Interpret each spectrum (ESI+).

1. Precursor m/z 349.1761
285.1230:100[C16H17N2O3+ (C2H8O2 lost)]  257.1284:72[C15H17N2O2+ (C3H8O3 lost)]  317.1494:36[C17H21N2O4+ (CH4O lost)]  243.1130:10[C14H15N2O2+]  286.1266:8  258.1315:7  229.1338:6[C14H17N2O+]  318.1526:3  330.1736:3
Result: Likely formula C18H24N2O5 ([M+H]+, ion C18H25N2O5+). tR 4.1 min.

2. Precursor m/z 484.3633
255.2109:100[C19H27+]  253.1952:73[C19H25+]  113.0597:54[C6H9O2+]  271.2050:53  359.1598:50  83.0493:45[C5H7O+]  431.3159:37[C27H43O4+ (2 H2O + NH3 lost)]  413.3063:37[C27H41O3+ (H9NO3 lost)]  283.2413:33  395.2950:33[C27H39O2+ (H11NO4 lost)]
Result: Likely formula C27H46O6 ([M+NH4]+, ion C27H50NO6+). Class: Steroids and steroid derivatives. tR 4.3 min.

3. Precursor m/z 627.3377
377.1719:100[C19H25N2O6+]  502.2557:65[C26H36N3O7+]  86.0965:38[C5H12N+]  180.1021:38[C10H14NO2+]  466.2340:36[C26H32N3O5+]  301.1554:30[C17H21N2O3+]  484.2441:26[C26H34N3O6+]  345.1773:26[C14H25N4O6+]  303.1700:23[C17H23N2O3+]  359.1608:18[C19H23N2O5+]
Result: Likely formula C33H46N4O8 ([M+H]+, ion C33H47N4O8+). Class: Tetrapyrroles and derivatives. tR 3.9 min.

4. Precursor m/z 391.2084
149.0234:100[C8H5O3+]  391.2092:77[precursor]  71.0859:16[C5H11+]  57.0704:13[C4H9+]  167.0341:9[C8H7O4+]  81.0698:7[C6H9+]  107.0856:6[C8H11+]  104.0704:5  373.2010:3  329.1720:3
Result: Likely formula C20H32O6 ([M+Na]+, ion C20H32NaO6+). tR 3.8 min.

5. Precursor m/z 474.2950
474.2961:100[precursor]  110.0714:77[C5H8N3+]  156.0768:28[C6H10N3O2+]  428.2910:22[C25H38N3O3+ (CH2O2 lost)]  95.0604:9[C5H7N2+]  349.1409:7  112.0870:7[C5H10N3+]  429.2696:6  95.0856:6[C7H11+]  81.0700:6[C6H9+]
Result: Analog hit: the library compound | CC12CCC(O)CC1=CCC1C2CCC2(C)C(NC(Cc3cnc[nH]3)C(=O)O)CCC12 | [M+H]+ | delta +46.0055 | +CH2O2. (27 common, 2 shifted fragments) So [M+H]+ of C26H39N3O5. Treat the relationship as a lead only. tR 4.0 min.

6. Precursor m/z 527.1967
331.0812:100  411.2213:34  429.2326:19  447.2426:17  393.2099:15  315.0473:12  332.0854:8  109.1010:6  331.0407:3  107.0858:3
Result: No confident match or formula. tR 4.3 min.

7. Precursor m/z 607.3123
180.1020:100[C10H14NO2+]  289.1543:42[C16H21N2O3+]  303.1690:42  168.1020:34[C9H14NO2+]  301.1536:23[C17H21N2O3+]  150.0914:16[C9H12NO+]  305.1493:14[C16H21N2O4+]  293.1852:13[C16H25N2O3+]  166.0861:13[C9H12NO2+]  287.1393:11[C16H19N2O3+]
Result: Likely formula C33H42N4O7 ([M+H]+, ion C33H43N4O7+). Class: Tetrapyrroles and derivatives. tR 4.3 min.

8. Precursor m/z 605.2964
301.1537:100[C17H21N2O3+]  201.1234:28[C9H17N2O3+]  86.0966:24[C5H12N+]  287.1381:22[C16H19N2O3+]  180.1018:19[C10H14NO2+]  480.2144:19[C26H30N3O6+]  120.0809:17[C8H10N+]  166.0863:15[C9H12NO2+]  229.1181:14[C10H17N2O4+]  255.1128:14[C15H15N2O2+]
Result: Likely formula C33H40N4O7 ([M+H]+, ion C33H41N4O7+). Class: Tetrapyrroles and derivatives. tR 3.8 min.

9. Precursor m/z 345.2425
327.2318:100[C22H31O2+ (H2O lost)]  253.1951:74[C19H25+ (C3H8O3 lost)]  159.1170:37[C12H15+]  161.1325:22[C12H17+]  281.2260:21[C21H29+ (CH2O2 + H2O lost)]  147.1169:20[C11H15+]  309.2213:20[C22H29O+ (2 H2O lost)]  173.1327:18[C13H17+]  271.2053:17[C19H27O+ (C3H6O2 lost)]  345.2426:17[precursor]
Result: Composition C22H33O3+; not identified further. tR 4.1 min.
Chance of each structure: Dinorhyocholic acid, CC(C(=O)O)C1CCC2C3C(O)C(O)C4CC(O)CCC4(C)C3CCC12C as [M+H-2H2O]+ (0.17); CC1C(=O)OC2CC3C4CCC5CC6OC6CC5(C)C4CCC3(C)C21 as [M+H]+ (0.09); CC1C(=O)OC2CC3C4CCC5CC(O)C(O)CC5(C)C4CCC3(C)C21 as [M+H-H2O]+ (0.07); CC(C(=O)O)C1CCC2C3CC(=O)C45CC4CCC5(C)C3CCC12C as [M+H]+ (0.04); CC1C(=O)OC2CC3C4CCC5CC(=O)CCC5(C)C4CCC3(C)C21 as [M+H]+ (0.04); none of these (0.59)

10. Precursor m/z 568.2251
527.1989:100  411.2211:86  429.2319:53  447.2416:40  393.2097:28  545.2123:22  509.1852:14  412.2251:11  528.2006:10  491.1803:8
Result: No confident match or formula. tR 4.3 min.

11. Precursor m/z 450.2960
450.2958:100[precursor]  110.0714:60[C5H8N3+]  156.0770:28[C6H10N3O2+]  404.2910:24[C23H38N3O3+ (CH2O2 lost)]  81.0700:11[C6H9+]  95.0604:8[C5H7N2+]  308.1128:8  112.0870:6[C5H10N3+]  109.1008:5[C8H13+]  95.0854:5[C7H11+]
Result: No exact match. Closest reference: a known compound, CC12CCC(O)CC1CCC1C2C(O)CC2(C)C1CCC2(O)C(CO)NC(Cc1cnc[nH]1)C(=O)O ([M+H]+ 506.3225), shifted by -56.0262 (-C3H4O). 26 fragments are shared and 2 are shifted. Formula C24H39N3O5, [M+H]+. The formula is firmer than the structure. tR 3.9 min.

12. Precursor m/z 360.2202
247.1694:100[C16H23O2+]  343.1937:70[C18H31O4S+ (NH3 lost)]  95.0856:63[C7H11+]  81.0701:60[C6H9+]  211.1483:39[C16H19+]  360.2201:36[precursor]  145.1012:34[C11H13+]  131.0857:33[C10H11+]  109.1012:32[C8H13+]  121.1014:30[C9H13+]
Result: Ion formula probably C18H34NO4S+. tR 4.3 min.

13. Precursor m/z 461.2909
253.1949:100[C19H25+]  443.2801:57[C27H39O5+ (H2O lost)]  425.2685:46[C27H37O4+ (2 H2O lost)]  159.1171:45[C12H15+]  461.2956:42[precursor]  407.2568:33[C27H35O3+ (3 H2O lost)]  145.1009:29[C11H13+]  81.0701:23[C6H9+]  173.1323:21[C13H17+]  155.0704:20[C8H11O3+]
Result: Composition C27H41O6+; not identified further. Class: Steroids and steroid derivatives. tR 4.4 min.

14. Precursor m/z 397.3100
397.3098:100[precursor]  109.1012:28[C8H13+]  379.2996:27[C27H39O+ (H2O lost)]  145.1015:16[C11H13+]  159.1171:15[C12H15+]  81.0701:15[C6H9+]  95.0855:13[C7H11+]  107.0857:11[C8H11+]  133.1012:10[C10H13+]  119.0858:9[C9H11+]
Result: Composition C27H41O2+; not identified further. Class: Steroids and steroid derivatives. tR 4.3 min.

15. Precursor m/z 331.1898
187.1119:100[C13H15O+]  145.1012:81[C11H13+]  159.1170:59[C12H15+]  107.0854:46[C8H11+]  283.1688:45[C19H23O2+ (CH4O2 lost)]  205.1226:44[C13H17O2+]  175.1119:42[C12H15O+]  331.1880:41[precursor]  313.1797:38[C20H25O3+ (H2O lost)]  157.1015:38[C12H13+]
Result: Composition C20H27O4+; not identified further. tR 4.0 min.

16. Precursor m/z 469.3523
115.0754:100[C6H11O2+]  255.2107:95[C19H27+]  253.1950:79[C19H25+]  379.3000:68[C27H39O+ (H10O5 lost)]  69.0702:67[C5H9+]  271.2055:66  397.3105:39[C27H41O2+ (H8O4 lost)]  283.2414:26  415.3210:23[C27H43O3+ (3 H2O lost)]  97.0648:20[C6H9O+]
Result: Likely formula C27H48O6 ([M+H]+, ion C27H49O6+). Class: Steroids and steroid derivatives. tR 4.2 min.

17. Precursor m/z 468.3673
397.3102:100[C27H41O2+ (H9NO3 lost)]  415.3211:49[C27H43O3+ (2 H2O + NH3 lost)]  379.2991:43[C27H39O+ (H11NO4 lost)]  109.1012:27[C8H13+]  271.2063:25  255.2109:20[C19H27+]  253.1951:18[C19H25+]  81.0700:18[C6H9+]  95.0856:15[C7H11+]  159.1170:12[C12H15+]
Result: Likely formula C27H46O5 ([M+NH4]+, ion C27H50NO5+). Class: Steroids and steroid derivatives. tR 4.3 min.

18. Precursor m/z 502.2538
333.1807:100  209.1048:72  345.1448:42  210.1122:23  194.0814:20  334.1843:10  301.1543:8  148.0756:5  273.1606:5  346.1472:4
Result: Not annotated. tR 3.7 min.

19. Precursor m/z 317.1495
257.1283:100[C15H17N2O2+ (C2H4O2 lost)]  285.1231:86[C16H17N2O3+ (CH4O lost)]  229.1341:32[C14H17N2O+ (C3H4O3 lost)]  299.1388:28[C17H19N2O3+ (H2O lost)]  317.1480:16[precursor]  243.1124:14[C14H15N2O2+ (C3H6O2 lost)]  258.1323:10  271.1437:10[C16H19N2O2+ (CH2O2 lost)]  192.1022:9[C11H14NO2+]  289.1544:8[C16H21N2O3+ (CO lost)]
Result: Ion formula probably C17H21N2O4+. tR 4.1 min.

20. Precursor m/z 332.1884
219.1383:100[C14H19O2+]  255.1585:79[C14H23O4+ (C2H7NS lost)]  173.1328:67[C13H17+]  237.1482:62[C14H21O3+ (C2H9NOS lost)]  201.1275:52[C14H17O+]  209.1047:51  191.1432:42[C13H19O+]  81.0701:36[C6H9+]  209.1537:33[C13H21O2+]  95.0856:32[C7H11+]
Result: Composition C16H30NO4S+; not identified further. tR 3.8 min.

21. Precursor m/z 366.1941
330.1740:100[C16H28NO4S+ (2 H2O lost)]  126.0223:86[C2H8NO3S+]  348.1843:43[C16H30NO5S+ (H2O lost)]  95.0858:35[C7H11+]  240.1962:25[C14H26NO2+]  302.1792:23[C15H28NO3S+ (CH2O2 + H2O lost)]  366.1970:20[precursor]  81.0702:14[C6H9+]  177.1276:14[C12H17O+]  219.1756:14
Result: Likely formula C16H31NO6S ([M+H]+, ion C16H32NO6S+). Class: Fatty Acyls. tR 4.1 min.
Chance of each structure for C16H31NO6S [M+H]+: O=C(O)CCCCCCCCCCCCC(=O)NCCS(=O)(=O)O (in silico) (0.18); none of these (0.82)

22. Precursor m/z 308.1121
216.1021:100[C13H14NO2+ (C2H4O4 lost)]  308.1128:67[precursor]  262.1079:61[C14H16NO4+ (CH2O2 lost)]  244.0975:46[C14H14NO3+ (CH2O2 + H2O lost)]  290.1026:43[C15H16NO5+ (H2O lost)]  124.0759:40[C7H10NO+]  162.0915:29[C10H12NO+]  137.0599:25[C8H9O2+]  263.0823:17  228.1462:17
Result: Formula only (level 4): ion C15H18NO6+; adduct uncertain. tR 3.9 min.

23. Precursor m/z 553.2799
473.3240:100[C27H46NaO5+ (SO3 lost)]  455.3136:80[C27H44NaO4+ (H2O4S lost)]  474.3270:17  456.3148:13  95.0858:4
Result: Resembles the [M+Na]+ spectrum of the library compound (CC(CCC(CCO)OS(=O)(=O)O)C1CCC2C3C(O)CC4CC(O)CCC4(C)C3CC(O)C12C, m/z 541.2806); the precursor differs by +C. 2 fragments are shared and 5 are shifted. So [M+Na]+ of C27H46O8S. The formula is firmer than the structure. tR 4.3 min.

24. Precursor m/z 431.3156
255.2107:100[C19H27+]  101.0599:63[C5H9O2+]  395.2957:63  413.3055:57[C27H41O3+ (H2O lost)]  162.1125:52  159.1171:46[C12H15+]  81.0701:39[C6H9+]  273.2205:37  95.0856:32[C7H11+]  253.1952:31
Result: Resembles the [M+H-H2O]+ spectrum of Tigogenin (CC1CCC2(OC1)OC1CC3C4CCC5CC(O)CCC5(C)C4CCC3(C)C1C2C, m/z 399.3258); the precursor differs by +O2. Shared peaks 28, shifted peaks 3. That gives C27H43O4+. The formula is firmer than the structure. tR 4.1 min.

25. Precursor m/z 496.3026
184.0735:100[C5H15NO4P+]  86.0965:16[C5H12N+]  104.1071:16[C5H14NO+]  206.0814:15[C11H12NO3+]  162.0912:7[C10H12NO+]  125.0000:7[C2H6O4P+]  207.0847:5  185.0769:4  202.0843:3
Result: Likely formula C23H46NO8P ([M+H]+, ion C23H47NO8P+). Class: Glycerophospholipids. tR 3.7 min.

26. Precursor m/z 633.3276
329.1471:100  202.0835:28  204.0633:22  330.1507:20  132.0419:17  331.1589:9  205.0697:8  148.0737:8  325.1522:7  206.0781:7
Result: Not annotated. tR 4.2 min.

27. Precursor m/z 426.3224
355.2636:100[C24H35O2+ (H9NO3 lost)]  373.2740:33[C24H37O3+ (2 H2O + NH3 lost)]  84.0809:26  356.2669:13  159.1171:8[C12H15+]  337.2535:7[C24H33O+ (H11NO4 lost)]  319.2420:7  107.0855:6[C8H11+]  213.1641:6[C16H21+]  199.1480:6[C15H19+]
Result: Composition C24H44NO5+; not identified further. Class: Steroids and steroid derivatives. tR 4.3 min.

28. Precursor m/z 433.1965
266.1021:100[C13H16NO5+]  166.0864:69[C9H12NO2+]  294.0969:49[C14H16NO6+]  433.1957:29[precursor]  248.0917:26[C13H14NO4+]  206.0813:25[C11H12NO3+]  220.0972:22[C12H14NO3+]  290.1016:20[C15H16NO5+]  101.0248:19  138.0914:15[C8H12NO+]
Result: Composition C22H29N2O7+; not identified further. tR 4.0 min.

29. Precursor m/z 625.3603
344.1732:100[C19H24N2O4+•]  468.2492:99[C26H34N3O5+]  593.3334:46[C33H45N4O6+ (CH4O lost)]  301.1540:34[C17H21N2O3+]  343.1654:30[C19H23N2O4+]  469.2531:18  345.1768:11  467.2376:11  245.1283:10[C14H17N2O2+]  329.1492:9[C18H21N2O4+]
Result: Likely formula C34H48N4O7 ([M+H]+, ion C34H49N4O7+). Class: Tetrapyrroles and derivatives. tR 3.8 min.

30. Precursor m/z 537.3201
85.0286:100[C4H5O2+]  537.3207:82[precursor]  126.0220:64[C2H8NO3S+]  412.3060:49[C23H42NO5+]  60.0813:28[C3H10N+]  287.2213:24[C16H31O4+]  144.1020:22[C7H14NO2+]  411.3219:11[C23H43N2O4+]  358.2051:11[C18H32NO4S+]  95.0856:10[C7H11+]
Result: Likely formula C25H48N2O8S ([M+H]+, ion C25H49N2O8S+). Class: Fatty Acyls. tR 4.3 min.
Chance of each structure for C25H48N2O8S [M+H]+: C[N+](C)(C)CC(CC(=O)[O-])OC(=O)CCCCCCCCCCCCCCC(=O)NCCS(=O)(=O)O (in silico) (0.21); none of these (0.79)

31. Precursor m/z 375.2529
219.1746:100[C15H23O+]  156.0767:67  232.0948:51  88.0757:41  220.1779:29  110.0716:23  95.0854:19[C7H11+]  107.0856:16[C8H11+]  357.2402:15  339.2323:15[C23H31O2+ (2 H2O lost)]
Result: Composition C23H35O4+; not identified further. tR 4.0 min.
Chance of each structure for C23H34O4 [M+H]+: Rostafuroxin, CC12CCC(O)CC1CCC1C2CCC2(C)C(O)(c3ccoc3)CCC12O (0.10); Digitoxigenin, CC12CCC(O)CC1CCC1C2CCC2(C)C(C3=CC(=O)OC3)CCC12O (0.04); none of these (0.86)

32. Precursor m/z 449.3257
395.2947:100[C27H39O2+ (3 H2O lost)]  271.2053:95[C19H27O+]  253.1947:82  81.0701:82[C6H9+]  95.0856:59[C7H11+]  413.3057:56[C27H41O3+ (2 H2O lost)]  255.2112:48[C19H27+]  107.0855:46[C8H11+]  145.1014:40[C11H13+]  99.0804:40[C6H11O+]
Result: Likely formula C27H44O5 ([M+H]+, ion C27H45O5+). Class: Steroids and steroid derivatives. tR 4.1 min.

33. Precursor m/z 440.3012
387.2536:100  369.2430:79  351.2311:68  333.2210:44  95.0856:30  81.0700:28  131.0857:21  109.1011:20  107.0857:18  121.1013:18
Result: No confident match or formula. tR 4.2 min.

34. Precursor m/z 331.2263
331.2266:100[precursor]  161.1326:88[C12H17+]  147.1170:71[C11H15+]  135.1169:59[C10H15+]  313.2155:52[C21H29O2+ (H2O lost)]  175.1483:44[C13H19+]  149.1328:35[C11H17+]  121.1012:35[C9H13+]  195.1017:27  151.0755:27[C9H11O2+]
Result: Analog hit: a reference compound | CC(CC(=O)O)C1CCC2C3CC(O)C4CC(O)CCC4(C)C3CCC12C | [M+H-H2O]+ | delta -30.0470 | -C2H6. 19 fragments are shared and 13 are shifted. That gives C21H31O3+. The formula is firmer than the structure. tR 3.9 min.

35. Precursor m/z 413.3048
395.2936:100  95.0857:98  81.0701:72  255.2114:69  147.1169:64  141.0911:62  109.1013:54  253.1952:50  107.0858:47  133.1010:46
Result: Unassigned. tR 4.1 min.

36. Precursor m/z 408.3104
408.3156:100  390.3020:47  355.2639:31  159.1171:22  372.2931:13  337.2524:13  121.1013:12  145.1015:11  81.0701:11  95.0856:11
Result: No annotation. tR 4.0 min.

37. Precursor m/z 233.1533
233.1537:100[precursor]  215.1435:35[C15H19O+ (H2O lost)]  145.1012:13[C11H13+ (C4H8O2 lost)]  191.1435:6[C13H19O+ (C2H2O lost)]  187.1485:5[C14H19+ (CH2O2 lost)]  119.0860:4[C9H11+]  81.0702:4[C6H9+]  173.1330:3[C13H17+ (C2H4O2 lost)]  210.9488:3  83.8732:2
Result: Composition C15H21O2+; not identified further. tR 4.3 min.

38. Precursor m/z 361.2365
251.1799:100[C19H23+]  325.2146:31  243.1385:27[C16H19O2+]  269.1898:24[C19H25O+ (C3H8O3 lost)]  297.2215:22[C21H29O+ (CH2O2 + H2O lost)]  81.0703:20[C6H9+]  95.0855:20[C7H11+]  279.2101:17[C21H27+ (CH6O4 lost)]  93.0699:15[C7H9+]  169.1010:15[C13H13+]
Result: Composition C22H33O4+; not identified further. tR 4.1 min.
